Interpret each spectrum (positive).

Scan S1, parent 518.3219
(104.1077;47) C5H14NO+;
(125.0005;6);
(146.9822;27) C2H5NaO4P+;
(184.0738;100);
(313.2742;27) C19H37O3+;
(314.2773;6);
(459.2479;67) C21H41NaO7P+ loss of C3H9N;
(460.2499;11);
(461.2537;5);
(502.3244;5);
(518.3250;7) precursor
-> Composition C24H50NNaO7P+; not identified further. Confidence 1.00. Eluted at 210 s.

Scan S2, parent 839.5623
(355.2602;9) C22H36NaO2+;
(357.2756;4) C22H38NaO2+;
(374.2791;5);
(397.3076;5);
(429.2620;25);
(430.2671;6);
(431.2763;100);
(432.2780;30);
(433.2829;6);
(449.2829;13)
-> Composition C48H80NaO10+; not identified further. Class: Steroids and steroid derivatives. Confidence 1.00. Eluted at 154 s.

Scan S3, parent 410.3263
(93.0670;16);
(95.0850;19) C7H11+;
(119.0875;16);
(121.1025;24) C9H13+;
(133.1019;23) C10H13+;
(135.1169;34) C10H15+;
(147.1175;38) C11H15+;
(149.1332;38) C11H17+;
(159.1173;25) C12H15+;
(161.1324;57) C12H17+;
(163.1484;23) C12H19+;
(175.1487;34) C13H19+;
(181.1244;17);
(187.1497;14) C14H19+;
(195.1384;17) C12H19O2+;
(209.1556;19) C13H21O2+;
(215.1794;28) C16H23+;
(247.1706;23);
(309.2585;15);
(355.2611;15);
(357.2783;100) C24H37O2+ loss of 2 H2O + NH3;
(358.2807;24)
-> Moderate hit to Deoxycholic acid, CC(CCC(=O)O)C1CCC2C3CCC4CC(O)CCC4(C)C3CC(O)C12C; C24H40O4 as [M+NH4]+. The formula is firmer than the structure. Eluted at 186 s.

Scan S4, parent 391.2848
(105.0709;25) C8H9+;
(107.0855;29) C8H11+;
(121.1019;34) C9H13+;
(133.1004;29) C10H13+;
(135.1165;32) C10H15+;
(145.1006;89) C11H13+;
(147.1181;31) C11H15+;
(149.1312;27);
(159.1161;42) C12H15+;
(161.1351;38);
(175.1490;31) C13H19+;
(199.1485;32) C15H19+;
(201.1641;32) C15H21+;
(213.1641;36) C16H21+;
(215.1788;28) C16H23+;
(227.1743;31);
(241.1949;27) C18H25+;
(298.2746;41);
(309.2579;100) C23H33+ loss of CH6O4;
(355.2614;59) C24H35O2+ loss of 2 H2O;
(357.2769;36);
(358.2765;40)
-> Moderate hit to 12-Ketolithocholic acid, CC(CCC(=O)O)C1CCC2C3CCC4CC(O)CCC4(C)C3CC(=O)C12C; C24H38O4 as [M+H]+. The formula is firmer than the structure. Eluted at 189 s.

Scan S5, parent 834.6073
(355.2637;32) C24H35O2+;
(356.2659;8);
(373.2741;100) C24H37O3+;
(374.2773;28);
(391.2839;7) C24H39O4+;
(426.3205;10);
(429.2589;4) C33H33+;
(431.2758;7) C33H35+
-> Composition C48H84NO10+; not identified further. Class: Steroids and steroid derivatives. Confidence 0.97. Eluted at 158 s.

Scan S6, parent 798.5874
(309.2586;26) C23H33+;
(310.2613;7);
(337.2526;12) C24H33O+;
(355.2631;54) C24H35O2+;
(356.2673;16);
(373.2741;93) C24H37O3+;
(374.2776;25);
(391.2839;100) C24H39O4+;
(392.2878;27);
(413.2659;18) C26H37O4+
-> Composition C48H80NO8+; not identified further. Another ion of the same compound would help confirm this. Confidence 0.92. Eluted at 177 s.

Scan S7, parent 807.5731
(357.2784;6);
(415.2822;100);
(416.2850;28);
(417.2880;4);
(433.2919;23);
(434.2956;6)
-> Composition C48H80NaO8+; not identified further. Class: Steroids and steroid derivatives. Confidence 1.00. Eluted at 192 s.

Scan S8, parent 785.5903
(147.1175;5) C11H15+;
(161.1316;10) C12H17+;
(175.1482;7) C13H19+;
(184.0740;5);
(187.1456;4);
(195.1390;8) C12H19O2+;
(215.1777;5);
(243.2116;6) C18H27+;
(275.1982;4);
(288.1595;4);
(337.2509;5) C24H33O+;
(339.2711;7) C24H35O+;
(355.2643;12) C24H35O2+;
(357.2781;100) C24H37O2+;
(358.2829;26);
(373.2712;10);
(375.2863;9)
-> Composition C48H81O8+; not identified further. Class: Steroids and steroid derivatives. Confidence 1.00. Eluted at 173 s.
Possible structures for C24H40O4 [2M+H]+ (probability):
- Deoxycholic acid, CC(CCC(=O)O)C1CCC2C3CCC4CC(O)CCC4(C)C3CC(O)C12C: 0.30
- ChenoDeoxyCholic acid, CC(CCC(=O)O)C1CCC2C3C(O)CC4CC(O)CCC4(C)C3CCC12C: 0.13
- Hyodeoxycholic acid, CC(CCC(=O)O)C1CCC2C3CC(O)C4CC(O)CCC4(C)C3CCC12C: 0.05
- CC(CCC(=O)O)C1CCC2C3CCC4CC(O)CCC4(C)C3C(O)CC12C: 0.04
- 1beta,3alpha-Dihydroxy-5beta-cholan-24-oic Acid, CC(CCC(=O)O)C1CCC2C3CCC4CC(O)CC(O)C4(C)C3CCC12C: 0.03
- not listed: 0.45

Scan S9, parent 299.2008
(117.0701;40) C9H9+;
(131.0868;23) C10H11+;
(133.1023;47) C10H13+;
(143.0853;25) C11H11+;
(145.1025;22) C11H13+;
(155.0859;100) C12H11+;
(156.0928;18);
(159.1181;46) C12H15+;
(169.1028;25) C13H13+;
(171.1177;19) C13H15+;
(173.1333;22) C13H17+;
(181.1015;32) C14H13+;
(182.1085;23);
(183.1149;25);
(185.1338;24) C14H17+;
(195.1168;29) C15H15+;
(197.1326;41) C15H17+;
(198.1346;20);
(199.1487;21) C15H19+;
(210.1405;18);
(211.1470;68) C16H19+ loss of C4H8O2;
(253.1941;76) C19H25+ loss of CH2O2
-> Composition C20H27O2+; not identified further. Class: Prenol lipids. Confidence 1.00. Eluted at 202 s.

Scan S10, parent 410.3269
(95.0855;14) C7H11+;
(107.0832;14);
(109.1005;15) C8H13+;
(119.0848;15) C9H11+;
(121.1011;23) C9H13+;
(133.1009;16) C10H13+;
(135.1175;17) C10H15+;
(145.1006;14) C11H13+;
(147.1178;29) C11H15+;
(149.1321;27) C11H17+;
(159.1173;16) C12H15+;
(161.1339;21) C12H17+;
(173.1303;20);
(175.1488;21) C13H19+;
(181.1217;14);
(189.1642;15) C14H21+;
(201.1649;24) C15H21+;
(215.1810;30) C16H23+;
(261.1878;26);
(355.2639;19);
(357.2774;100) C24H37O2+ loss of 2 H2O + NH3;
(358.2822;19)
-> C24H40O4, [M+NH4]+: Deoxycholic acid or an isomer (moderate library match). CC(CCC(=O)O)C1CCC2C3CCC4CC(O)CCC4(C)C3CC(O)C12C Alternative with the same formula: ChenoDeoxyCholic acid (CC(CCC(=O)O)C1CCC2C3C(O)CC4CC(O)CCC4(C)C3CCC12C). Class: Steroids and steroid derivatives. Eluted at 173 s.

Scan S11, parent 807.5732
(357.2781;5);
(413.2658;20) C24H38NaO4+;
(414.2698;7);
(415.2821;100);
(416.2849;27);
(433.2921;27);
(434.2950;7)
-> Composition C48H80NaO8+; not identified further. Class: Steroids and steroid derivatives. Confidence 1.00. Eluted at 194 s.

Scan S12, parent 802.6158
(309.2583;6) C23H33+;
(339.2674;7) C24H35O+;
(355.2605;12);
(356.2669;4);
(357.2785;100) C24H37O2+;
(358.2819;27);
(373.2741;15) C24H37O3+;
(374.2770;7);
(375.2869;16) C24H39O3+;
(376.2935;4);
(391.2827;11) C24H39O4+;
(392.2852;4);
(410.3271;9) C24H44NO4+;
(413.2659;24) C26H37O4+;
(415.2813;17);
(433.2908;7) C33H37+;
(608.4207;4) C34H58NO8+
-> Composition C48H84NO8+; not identified further. Another ion of the same compound would help confirm this. Confidence 0.97. Eluted at 190 s.

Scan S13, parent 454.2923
(89.0627;6);
(97.1013;6) C7H13+;
(98.9837;7) H4O4P+;
(107.0887;5);
(121.1040;5);
(124.0340;7);
(124.0761;7) C7H10NO+;
(142.0277;6);
(143.0867;7) C11H11+;
(145.1042;7);
(155.0112;10) C3H8O5P+;
(160.1183;7);
(177.1572;6);
(193.1681;6);
(239.2296;7);
(257.1923;6) C18H25O+;
(277.2216;6);
(282.2765;29);
(313.2729;100) C19H37O3+;
(314.2753;25);
(393.2452;6);
(415.2795;6) C19H44O7P+ loss of C2HN
-> Fragments are those of a lysophosphatidylethanolamine. Mass fits LPE 16:0, C21H44NO7P, as [M+H]+. Eluted at 212 s.

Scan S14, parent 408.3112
(107.0853;9) C8H11+;
(121.1009;9) C9H13+;
(133.1019;9) C10H13+;
(145.1013;49) C11H13+;
(147.1170;13) C11H15+;
(149.1331;21) C11H17+;
(159.1179;15) C12H15+;
(173.1328;9) C13H17+;
(199.1479;20) C15H19+;
(201.1652;21) C15H21+;
(213.1643;11) C16H21+;
(215.1803;21) C16H23+;
(227.1808;8);
(245.1525;12);
(309.2578;100) C23H33+ loss of CH9NO4;
(310.2607;22);
(319.2416;9);
(337.2517;28) C24H33O+ loss of H9NO3;
(338.2591;9);
(355.2615;73) C24H35O2+ loss of 2 H2O + NH3;
(356.2661;16);
(373.2726;12) C24H37O3+ loss of H2O + NH3
-> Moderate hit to 12-Ketolithocholic acid, CC(CCC(=O)O)C1CCC2C3CCC4CC(O)CCC4(C)C3CC(=O)C12C; C24H38O4 as [M+NH4]+. The formula is firmer than the structure. Eluted at 178 s.

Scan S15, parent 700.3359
(124.0760;5) C7H10NO+;
(134.0967;6) C9H12N+;
(180.1026;92) C10H14NO2+;
(181.1055;10);
(243.1494;15) C15H19N2O+;
(273.0904;11);
(285.0913;15);
(285.1598;28);
(286.1626;5);
(287.1063;64);
(288.1092;7);
(303.1702;43) C17H23N2O3+;
(304.1730;9);
(398.1732;6);
(410.1735;100);
(411.1775;28);
(412.1786;8);
(450.1694;6);
(451.1776;12);
(575.2516;29);
(576.2546;11);
(577.2637;7)
-> Ion C35H50N5O8S+, likely [M+H]+ of C35H49N5O8S; structure open. Class: Tetrapyrroles and derivatives. Confidence 0.92. Eluted at 135 s.
Possible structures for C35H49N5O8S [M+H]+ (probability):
- CCC1=C(C)C(Cc2[nH]c(Cc3[nH]c(CC4NC(=O)C(C)=C4CC)c(C)c3CCC(=O)O)c(CCC(=O)NCCS(=O)(=O)O)c2C)NC1=O (in silico): 0.06
- CCC1=C(C)C(Cc2[nH]c(Cc3[nH]c(CC4NC(=O)C(C)=C4CC)c(C)c3CCC(=O)NCCS(=O)(=O)O)c(CCC(=O)O)c2C)NC1=O (in silico): 0.05
- not listed: 0.89

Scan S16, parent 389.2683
(95.0851;23) C7H11+;
(105.0704;29) C8H9+;
(107.0857;28) C8H11+;
(119.0874;31);
(121.1015;27) C9H13+;
(131.0871;31) C10H11+;
(133.1017;36) C10H13+;
(135.1174;40) C10H15+;
(145.1006;44) C11H13+;
(147.1172;36) C11H15+;
(159.1181;36) C12H15+;
(171.1178;35) C13H15+;
(173.1326;40) C13H17+;
(185.1344;28) C14H17+;
(199.1487;29) C15H19+;
(213.1662;27) C16H21+;
(227.1421;28) C16H19O+;
(227.1842;24);
(337.2505;23);
(353.2475;24) C24H33O2+ loss of 2 H2O;
(355.2620;100);
(356.2657;23)
-> Level 3: related to the [M+H]+ ion of 3a,7k-chenodeoxy-cholic-acid, CC(CCC(=O)O)C1CCC2C3C(=O)CC4CC(O)CCC4(C)C3CCC12C, with -H2 (-2.0157 Da). So [M+H]+ of C24H36O4. Probably two fewer hydrogens (one more ring or double bond); the site is not known. The link is tentative. Eluted at 140 s.

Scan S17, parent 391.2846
(105.0697;25) C8H9+;
(107.0871;34) C8H11+;
(119.0863;35) C9H11+;
(133.1021;35) C10H13+;
(135.1189;29);
(145.1023;100) C11H13+;
(147.1167;53) C11H15+;
(159.1180;29) C12H15+;
(161.1338;41) C12H17+;
(173.1360;39);
(185.1319;24) C14H17+;
(187.1485;54) C14H19+;
(199.1490;53) C15H19+;
(201.1642;63) C15H21+;
(213.1646;44) C16H21+;
(215.1826;22);
(216.1834;25);
(231.1738;26);
(309.2570;95) C23H33+ loss of CH6O4;
(310.2590;41);
(337.2567;43) C24H33O+ loss of 3 H2O;
(355.2618;91) C24H35O2+ loss of 2 H2O
-> Tentative: 12-Ketolithocholic acid (C24H38O4, [M+H]+), CC12CCC(O)CC1CCC1C2CC(=O)C2(C)C(C(C)CCC(=O)O)CCC12, or a close isomer. Eluted at 184 s.

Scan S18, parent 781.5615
(135.1181;4) C10H15+;
(145.1026;9) C11H13+;
(159.1187;4) C12H15+;
(175.1507;5);
(180.1055;5);
(184.0729;4);
(201.1644;4) C15H21+;
(215.1814;4) C16H23+;
(309.2575;53) C23H33+;
(310.2602;14);
(319.2419;11) C24H31+;
(320.2384;5);
(327.2652;5);
(337.2523;19) C24H33O+;
(338.2545;5);
(355.2632;77) C24H35O2+;
(356.2668;28);
(373.2723;100) C24H37O3+;
(374.2763;21);
(391.2828;29) C24H39O4+;
(392.2810;10)
-> Composition C48H77O8+; not identified further. Class: Steroids and steroid derivatives. Confidence 1.00. Eluted at 178 s.

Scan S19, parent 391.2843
(95.0854;24) C7H11+;
(105.0708;31) C8H9+;
(107.0867;39) C8H11+;
(119.0849;34) C9H11+;
(121.1007;23) C9H13+;
(133.1015;37) C10H13+;
(145.1011;95) C11H13+;
(147.1171;68) C11H15+;
(159.1164;50) C12H15+;
(161.1332;52) C12H17+;
(187.1482;25) C14H19+;
(199.1481;45) C15H19+;
(201.1640;41) C15H21+;
(215.1797;31) C16H23+;
(227.1436;26);
(227.1808;35) C17H23+;
(309.2586;100) C23H33+ loss of CH6O4;
(325.2545;25) C23H33O+ loss of CH6O3;
(337.2518;30) C24H33O+ loss of 3 H2O;
(353.2468;29);
(355.2611;71) C24H35O2+ loss of 2 H2O;
(356.2669;27)
-> Composition C24H39O4+; not identified further. Class: Steroids and steroid derivatives. Confidence 1.00. Eluted at 182 s.

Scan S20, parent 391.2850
(105.0703;30) C8H9+;
(107.0858;15) C8H11+;
(119.0857;15) C9H11+;
(121.1010;15) C9H13+;
(131.0858;17) C10H11+;
(133.1015;36) C10H13+;
(135.1172;23) C10H15+;
(145.1014;30) C11H13+;
(147.1173;30) C11H15+;
(157.1014;13) C12H13+;
(159.1178;80) C12H15+;
(161.1332;24) C12H17+;
(173.1333;23) C13H17+;
(177.1281;13) C12H17O+;
(185.1337;17) C14H17+;
(195.1382;15) C12H19O2+;
(199.1487;27) C15H19+;
(213.1636;24) C16H21+;
(337.2525;26) C24H33O+ loss of 3 H2O;
(355.2631;100) C24H35O2+ loss of 2 H2O;
(356.2668;19);
(373.2730;17) C24H37O3+ loss of H2O
-> Composition C24H39O4+; not identified further. Class: Steroids and steroid derivatives. Confidence 1.00. Eluted at 151 s.

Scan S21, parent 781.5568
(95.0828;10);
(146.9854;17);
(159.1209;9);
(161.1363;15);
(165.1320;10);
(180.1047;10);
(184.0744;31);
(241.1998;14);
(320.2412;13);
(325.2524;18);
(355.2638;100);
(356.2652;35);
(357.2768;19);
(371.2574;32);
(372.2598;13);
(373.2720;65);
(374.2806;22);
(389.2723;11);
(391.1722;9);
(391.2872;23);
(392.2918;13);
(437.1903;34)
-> No confident match or formula. Eluted at 181 s.

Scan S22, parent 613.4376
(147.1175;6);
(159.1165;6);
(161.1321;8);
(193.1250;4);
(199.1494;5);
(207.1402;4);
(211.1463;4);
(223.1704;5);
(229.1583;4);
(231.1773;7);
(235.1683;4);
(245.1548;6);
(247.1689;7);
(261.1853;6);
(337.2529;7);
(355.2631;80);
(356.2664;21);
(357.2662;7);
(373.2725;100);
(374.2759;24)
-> Not annotated. Eluted at 157 s.

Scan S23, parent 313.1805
(143.0860;11) C11H11+;
(145.1013;12) C11H13+;
(155.0862;16) C12H11+;
(167.0865;13) C13H11+;
(168.0935;17);
(169.1011;31) C13H13+;
(173.0970;23) C12H13O+;
(181.1009;16) C14H13+;
(182.1089;13);
(183.1173;26) C14H15+;
(187.1124;22) C13H15O+;
(195.1174;13) C15H15+;
(197.0962;18) C14H13O+;
(209.1332;18) C16H17+;
(210.1396;11);
(211.1122;100) C15H15O+;
(212.1155;16);
(223.1491;14) C17H19+ loss of C3H6O3;
(225.1284;24) C16H17O+ loss of C4H8O2;
(238.1729;12);
(267.1741;55) C19H23O+ loss of CH2O2;
(268.1769;12)
-> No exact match. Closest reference: 9-hydroxy-1,4a-dimethyl-7-propan-2-yl-2,3,4,9,10,10a-hexahydrophenanthrene-1-carboxylic acid, CC(C)c1ccc2c(c1)C(O)CC1C(C)(C(=O)O)CCCC21C ([M+H-H2O]+ 299.2006), shifted by +13.9793 (+O -H2). That gives C20H25O3+. The link is tentative. Eluted at 134 s.

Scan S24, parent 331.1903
(91.0540;19) C7H7+;
(107.0852;16) C8H11+;
(133.1015;17) C10H13+;
(143.0878;15);
(145.1004;14) C11H13+;
(147.0812;100) C10H11O+;
(148.0824;14);
(157.1021;21) C12H13+;
(159.1171;20) C12H15+;
(161.0940;14);
(173.0966;16) C12H13O+;
(181.1015;13) C14H13+;
(183.1174;14) C14H15+;
(195.1171;14) C15H15+;
(197.0964;13) C14H13O+;
(199.1106;19) C14H15O+;
(209.1325;13) C16H17+;
(211.1121;24) C15H15O+;
(213.1296;13) C15H17O+;
(225.1297;16) C16H17O+;
(267.1720;18);
(331.1913;15) precursor
-> Composition C20H27O4+; not identified further. Confidence 1.00. Eluted at 131 s.

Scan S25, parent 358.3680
(105.0703;1);
(184.2061;7) C12H26N+;
(200.2007;2) C12H26NO+;
(202.2174;17) C12H28NO+;
(203.2202;2);
(358.3678;100) precursor
-> Composition C22H48NO2+; not identified further. Confidence 0.99. Eluted at 142 s.
Possible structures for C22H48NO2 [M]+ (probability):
- C[N+](C)(CCCCCCCCCCO)CCCCCCCCCCO (in silico): 0.12
- CCCCCCCCC(O)C[N+](C)(C)CC(O)CCCCCCCC (in silico): 0.04
- not listed: 0.84

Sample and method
Organism: Mus musculus
Instrument: impact
Genotype: ApoE knockout
Material: feces
Project: ApoE-Knockout Mice Hypoxia Antibiotics
